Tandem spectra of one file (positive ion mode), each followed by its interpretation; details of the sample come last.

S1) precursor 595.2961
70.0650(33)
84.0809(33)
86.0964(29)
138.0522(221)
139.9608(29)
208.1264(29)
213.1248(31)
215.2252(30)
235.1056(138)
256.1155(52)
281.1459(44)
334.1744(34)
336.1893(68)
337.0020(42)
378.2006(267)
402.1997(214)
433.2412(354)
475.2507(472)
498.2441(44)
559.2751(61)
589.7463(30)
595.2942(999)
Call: Likely formula C26H44N4O10 ([M+Na]+, ion C26H44N4NaO10+). RT = 1.8 min

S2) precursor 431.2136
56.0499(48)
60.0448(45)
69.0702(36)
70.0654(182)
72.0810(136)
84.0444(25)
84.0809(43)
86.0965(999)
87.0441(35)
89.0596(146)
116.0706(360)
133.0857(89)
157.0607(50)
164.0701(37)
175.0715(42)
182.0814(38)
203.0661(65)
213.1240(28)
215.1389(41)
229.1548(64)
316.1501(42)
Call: Likely formula C18H30N4O8 ([M+H]+, ion C18H31N4O8+). RT = 1.9 min.
Structure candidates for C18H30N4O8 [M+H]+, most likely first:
  CC(C)CC(NC(=O)C(CC(=O)O)NC(=O)C(N)CO)C(=O)N1CCCC1C(=O)O (in silico) (5%)
  CC(C)CC(NC(=O)C(CO)NC(=O)C(N)CC(=O)O)C(=O)N1CCCC1C(=O)O (in silico) (4%)
  CCC(C)C(NC(=O)C(CO)NC(=O)C(N)CC(=O)O)C(=O)N1CCCC1C(=O)O (in silico) (4%)
  CCC(C)C(NC(=O)C(CC(=O)O)NC(=O)C(N)CO)C(=O)N1CCCC1C(=O)O (in silico) (3%)
  none of these (84%)

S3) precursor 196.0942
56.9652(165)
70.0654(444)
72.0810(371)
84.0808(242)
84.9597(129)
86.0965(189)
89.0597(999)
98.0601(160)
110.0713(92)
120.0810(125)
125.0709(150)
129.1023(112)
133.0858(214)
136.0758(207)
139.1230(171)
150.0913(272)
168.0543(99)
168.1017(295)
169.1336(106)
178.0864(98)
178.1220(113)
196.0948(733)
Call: Likely formula C8H15NO3 ([M+Na]+, ion C8H15NNaO3+). Likely class: Carboxylic acids and derivatives. This ion alone may not settle the call. RT = 1.9 min

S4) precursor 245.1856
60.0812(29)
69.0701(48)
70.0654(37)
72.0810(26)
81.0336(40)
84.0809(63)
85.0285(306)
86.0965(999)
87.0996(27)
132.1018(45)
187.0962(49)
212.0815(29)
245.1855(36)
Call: Formula C12H24N2O3, ion [M+H]+. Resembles Leucylleucine (CC(C)CC(N)C(O)=NC(CC(C)C)C(=O)O) but not peak for peak; possibly an isomer. The isomer H-Leu-Ile-OH (CCC(C)C(NC(=O)C(N)CC(C)C)C(=O)O) fits about as well. (Organic acids and derivatives / Carboxylic acids and derivatives). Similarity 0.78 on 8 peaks. RT = 1.9 min

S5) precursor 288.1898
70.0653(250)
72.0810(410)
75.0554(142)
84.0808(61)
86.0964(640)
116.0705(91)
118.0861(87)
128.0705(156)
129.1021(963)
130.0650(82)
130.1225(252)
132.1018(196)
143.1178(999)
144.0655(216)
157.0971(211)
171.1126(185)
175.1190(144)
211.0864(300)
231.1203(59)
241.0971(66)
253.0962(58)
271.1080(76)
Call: Likely formula C13H25N3O4 ([M+H]+, ion C13H26N3O4+). RT = 1.9 min.
Structure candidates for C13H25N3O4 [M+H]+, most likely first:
  Gly-Ile-Val, CCC(C)C(NC(=O)CN)C(=O)NC(C(=O)O)C(C)C (7%)
  Gly-Val-Ile, CCC(C)C(NC(=O)C(NC(=O)CN)C(C)C)C(=O)O (6%)
  none of these (87%)

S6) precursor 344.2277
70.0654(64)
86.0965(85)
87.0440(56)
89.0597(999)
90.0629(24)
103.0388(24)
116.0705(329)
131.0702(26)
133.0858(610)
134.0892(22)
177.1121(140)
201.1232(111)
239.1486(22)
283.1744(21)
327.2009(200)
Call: The ion is C14H34NO8+. Likely class: Organooxygen compounds. RT = 2.0 min

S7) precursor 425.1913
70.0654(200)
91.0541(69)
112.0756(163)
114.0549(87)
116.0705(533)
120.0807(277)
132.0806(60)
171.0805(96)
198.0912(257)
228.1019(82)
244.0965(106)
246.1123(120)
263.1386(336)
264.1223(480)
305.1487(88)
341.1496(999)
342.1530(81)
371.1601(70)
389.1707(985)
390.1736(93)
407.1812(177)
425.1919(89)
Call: Likely formula C20H28N2O8 ([M+H]+, ion C20H29N2O8+). Likely class: Carboxylic acids and derivatives. RT = 2.0 min.
Structure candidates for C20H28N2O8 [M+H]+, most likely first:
  O=C(CNC(Cc1ccccc1)C(=O)N1CCCC1C(=O)O)C(O)C(O)C(O)CO (in silico) (13%)
  O=C(O)C1CCCN1C(=O)C(Cc1ccccc1)NCC1(O)OC(CO)C(O)C1O (in silico) (4%)
  none of these (83%)

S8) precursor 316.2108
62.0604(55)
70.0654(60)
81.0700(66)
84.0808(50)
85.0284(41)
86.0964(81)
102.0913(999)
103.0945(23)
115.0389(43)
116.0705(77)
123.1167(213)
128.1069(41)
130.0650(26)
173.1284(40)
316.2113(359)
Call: Likely formula C16H29NO5 ([M+H]+, ion C16H30NO5+). Likely class: Fatty Acyls. RT = 2.1 min.
Structure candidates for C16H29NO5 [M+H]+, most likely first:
  COC(=O)CCC(=O)OCCN1C(C)(C)CC(O)CC1(C)C (10%)
  CC1(C)CC(OC(=O)CCCC(=O)O)CC(C)(C)N1CCO (in silico) (4%)
  COC(=O)CCC(=O)OC1CC(C)(C)N(CCO)C(C)(C)C1 (in silico) (4%)
  none of these (82%)

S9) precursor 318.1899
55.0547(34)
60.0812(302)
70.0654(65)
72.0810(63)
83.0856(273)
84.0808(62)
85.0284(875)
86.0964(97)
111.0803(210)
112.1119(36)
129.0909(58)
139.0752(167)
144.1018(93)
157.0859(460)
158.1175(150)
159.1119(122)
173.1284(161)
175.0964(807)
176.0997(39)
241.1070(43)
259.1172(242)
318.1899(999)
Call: Fragments are those of a acylcarnitine. Mass fits CAR 8:1;O2, C15H27NO6, as [M+H]+. RT = 2.2 min

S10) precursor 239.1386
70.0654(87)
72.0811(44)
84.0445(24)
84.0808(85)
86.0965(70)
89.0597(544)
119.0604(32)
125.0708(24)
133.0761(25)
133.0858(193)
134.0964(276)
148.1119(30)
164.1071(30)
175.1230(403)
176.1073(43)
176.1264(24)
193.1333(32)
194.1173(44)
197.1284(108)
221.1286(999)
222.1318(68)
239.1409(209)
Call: Likely formula C12H18N2O3 ([M+H]+, ion C12H19N2O3+). Likely class: Carboxylic acids and derivatives. RT = 2.2 min

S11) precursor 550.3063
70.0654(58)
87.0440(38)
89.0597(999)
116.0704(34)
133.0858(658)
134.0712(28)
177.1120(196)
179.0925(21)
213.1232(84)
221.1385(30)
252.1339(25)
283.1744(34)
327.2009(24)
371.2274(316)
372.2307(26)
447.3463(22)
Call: Likely formula C22H44O14 ([M+NH4]+, ion C22H48NO14+). Likely class: Organooxygen compounds. RT = 2.2 min.
Structure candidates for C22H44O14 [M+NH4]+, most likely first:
  OCCOCCOCCOCCOCCOCCOCCOCCOC1OC(CO)C(O)C(O)C1O (in silico) (20%)
  none of these (80%)

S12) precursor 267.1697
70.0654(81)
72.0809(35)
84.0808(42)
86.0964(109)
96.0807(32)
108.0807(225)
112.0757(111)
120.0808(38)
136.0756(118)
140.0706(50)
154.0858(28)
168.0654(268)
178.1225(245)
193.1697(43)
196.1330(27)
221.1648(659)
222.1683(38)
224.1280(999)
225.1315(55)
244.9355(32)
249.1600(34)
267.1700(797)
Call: The ion is C14H23N2O3+. Likely class: Carboxylic acids and derivatives. RT = 2.3 min

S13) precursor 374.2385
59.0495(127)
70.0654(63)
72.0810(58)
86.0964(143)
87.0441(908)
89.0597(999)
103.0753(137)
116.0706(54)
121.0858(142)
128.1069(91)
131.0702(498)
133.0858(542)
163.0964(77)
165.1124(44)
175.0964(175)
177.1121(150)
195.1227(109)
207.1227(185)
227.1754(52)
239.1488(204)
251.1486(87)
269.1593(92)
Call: Likely formula C15H32O9 ([M+NH4]+, ion C15H36NO9+). Likely class: Organooxygen compounds. RT = 2.3 min.
Structure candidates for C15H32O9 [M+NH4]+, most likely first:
  OCCOCCOCCOCCOCCOCCOCC(O)CO (16%)
  none of these (84%)

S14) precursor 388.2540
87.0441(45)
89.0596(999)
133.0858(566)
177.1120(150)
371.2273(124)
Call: Best structure, with high confidence: Octaethylene glycol, OCCOCCOCCOCCOCCOCCOCCOCCO (C16H34O9, [M+NH4]+). Likely class: Organooxygen compounds. RT = 2.3 min.
Structure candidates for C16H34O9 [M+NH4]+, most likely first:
  Octaethylene glycol, OCCOCCOCCOCCOCCOCCOCCOCCO (90%)
  none of these (10%)

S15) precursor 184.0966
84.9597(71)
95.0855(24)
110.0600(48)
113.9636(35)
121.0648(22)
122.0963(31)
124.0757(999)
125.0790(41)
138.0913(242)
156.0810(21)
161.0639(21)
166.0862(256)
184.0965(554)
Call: Likely formula C9H13NO3 ([M+H]+, ion C9H14NO3+). RT = 2.3 min.
Structure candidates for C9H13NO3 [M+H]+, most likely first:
  CC1(C)OC(=O)C2C(=O)NCCC21 (7%)
  O=C(O)CC12CCCN1C(=O)CC2 (in silico) (4%)
  none of these (89%)

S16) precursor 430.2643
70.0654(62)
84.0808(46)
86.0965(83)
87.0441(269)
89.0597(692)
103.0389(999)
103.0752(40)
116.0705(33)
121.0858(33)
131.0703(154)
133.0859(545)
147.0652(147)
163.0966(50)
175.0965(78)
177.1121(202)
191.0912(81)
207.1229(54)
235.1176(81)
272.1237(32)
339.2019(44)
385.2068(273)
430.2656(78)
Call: Likely formula C18H36O10 ([M+NH4]+, ion C18H40NO10+). RT = 2.3 min.
Structure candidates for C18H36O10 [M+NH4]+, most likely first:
  CCOC(=O)COCCOCCOCCOCCOCCOCCOCCO (35%)
  COC(=O)CCOCCOCCOCCOCCOCCOCCOCCO (13%)
  none of these (52%)

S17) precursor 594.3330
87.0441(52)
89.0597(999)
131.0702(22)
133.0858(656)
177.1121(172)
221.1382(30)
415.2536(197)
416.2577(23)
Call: Likely formula C24H48O15 ([M+NH4]+, ion C24H52NO15+). Likely class: Organooxygen compounds. RT = 2.5 min.
Structure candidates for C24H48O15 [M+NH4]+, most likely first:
  OCCOCCOCCOCCOCCOCCOCCOCCOCCOC1OC(CO)C(O)C(O)C1O (in silico) (21%)
  none of these (79%)

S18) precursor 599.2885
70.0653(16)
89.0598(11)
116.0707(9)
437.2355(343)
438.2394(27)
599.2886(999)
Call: Likely formula C24H48O15 ([M+Na]+, ion C24H48NaO15+). Likely class: Organooxygen compounds. This ion alone may not settle the call. RT = 2.5 min

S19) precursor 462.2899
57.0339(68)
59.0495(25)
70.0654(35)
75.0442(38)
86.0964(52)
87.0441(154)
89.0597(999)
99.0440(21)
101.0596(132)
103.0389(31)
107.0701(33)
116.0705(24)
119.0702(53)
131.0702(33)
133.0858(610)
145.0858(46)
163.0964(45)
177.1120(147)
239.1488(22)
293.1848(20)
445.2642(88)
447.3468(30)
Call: The ion is C19H44NO11+. RT = 2.5 min

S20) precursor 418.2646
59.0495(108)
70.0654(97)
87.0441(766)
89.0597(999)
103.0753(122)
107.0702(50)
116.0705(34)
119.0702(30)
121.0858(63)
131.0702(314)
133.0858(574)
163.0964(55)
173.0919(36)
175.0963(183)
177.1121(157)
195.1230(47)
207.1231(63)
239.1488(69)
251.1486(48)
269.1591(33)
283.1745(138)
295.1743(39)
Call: Likely formula C17H36O10 ([M+NH4]+, ion C17H40NO10+). RT = 2.5 min

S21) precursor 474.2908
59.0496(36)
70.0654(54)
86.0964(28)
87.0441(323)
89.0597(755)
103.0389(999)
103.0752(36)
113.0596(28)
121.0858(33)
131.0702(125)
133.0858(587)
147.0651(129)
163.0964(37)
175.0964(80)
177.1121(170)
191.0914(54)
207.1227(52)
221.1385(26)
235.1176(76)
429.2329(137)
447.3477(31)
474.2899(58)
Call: Likely formula C20H40O11 ([M+NH4]+, ion C20H44NO11+). RT = 2.6 min.
Structure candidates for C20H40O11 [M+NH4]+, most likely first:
  CCOC(=O)COCCOCCOCCOCCOCCOCCOCCOCCO (in silico) (19%)
  none of these (81%)

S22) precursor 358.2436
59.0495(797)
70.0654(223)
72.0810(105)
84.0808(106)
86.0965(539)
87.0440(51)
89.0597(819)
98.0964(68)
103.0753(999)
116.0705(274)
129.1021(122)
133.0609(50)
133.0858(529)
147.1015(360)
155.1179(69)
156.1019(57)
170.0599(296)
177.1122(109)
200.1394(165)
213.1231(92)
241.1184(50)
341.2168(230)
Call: The ion is C15H36NO8+. Likely class: Organooxygen compounds. RT = 2.6 min

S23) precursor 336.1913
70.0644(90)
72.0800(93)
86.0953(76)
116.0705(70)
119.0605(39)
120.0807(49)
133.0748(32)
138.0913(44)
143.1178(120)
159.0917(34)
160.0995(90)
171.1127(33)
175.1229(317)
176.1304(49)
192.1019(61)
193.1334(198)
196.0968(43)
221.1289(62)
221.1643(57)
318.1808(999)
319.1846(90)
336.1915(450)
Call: Best ion formula, uncertain: C17H26N3O4+. RT = 2.6 min

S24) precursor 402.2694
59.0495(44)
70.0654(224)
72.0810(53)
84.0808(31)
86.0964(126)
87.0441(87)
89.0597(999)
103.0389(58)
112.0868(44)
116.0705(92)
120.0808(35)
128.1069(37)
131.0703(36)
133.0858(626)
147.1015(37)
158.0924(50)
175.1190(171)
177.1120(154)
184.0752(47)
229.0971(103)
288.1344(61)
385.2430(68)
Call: The ion is C17H40NO9+. Likely class: Organooxygen compounds. RT = 2.7 min

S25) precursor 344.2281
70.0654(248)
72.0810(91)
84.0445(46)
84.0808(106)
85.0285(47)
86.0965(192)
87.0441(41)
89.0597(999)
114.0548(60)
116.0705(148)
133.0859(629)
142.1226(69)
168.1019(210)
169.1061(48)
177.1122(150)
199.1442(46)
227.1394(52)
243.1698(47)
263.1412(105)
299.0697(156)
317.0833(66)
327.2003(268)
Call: The ion is C14H34NO8+. Likely class: Organooxygen compounds. RT = 2.7 min

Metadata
Species: Homo sapiens
MS platform: Q Exactive
Study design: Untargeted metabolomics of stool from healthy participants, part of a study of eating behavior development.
Method: C18 RP-UHPLC, Q Exactive, positive mode
Extract: ethanol-water (9:1)
Clinical group: healthy
Material: stool
Data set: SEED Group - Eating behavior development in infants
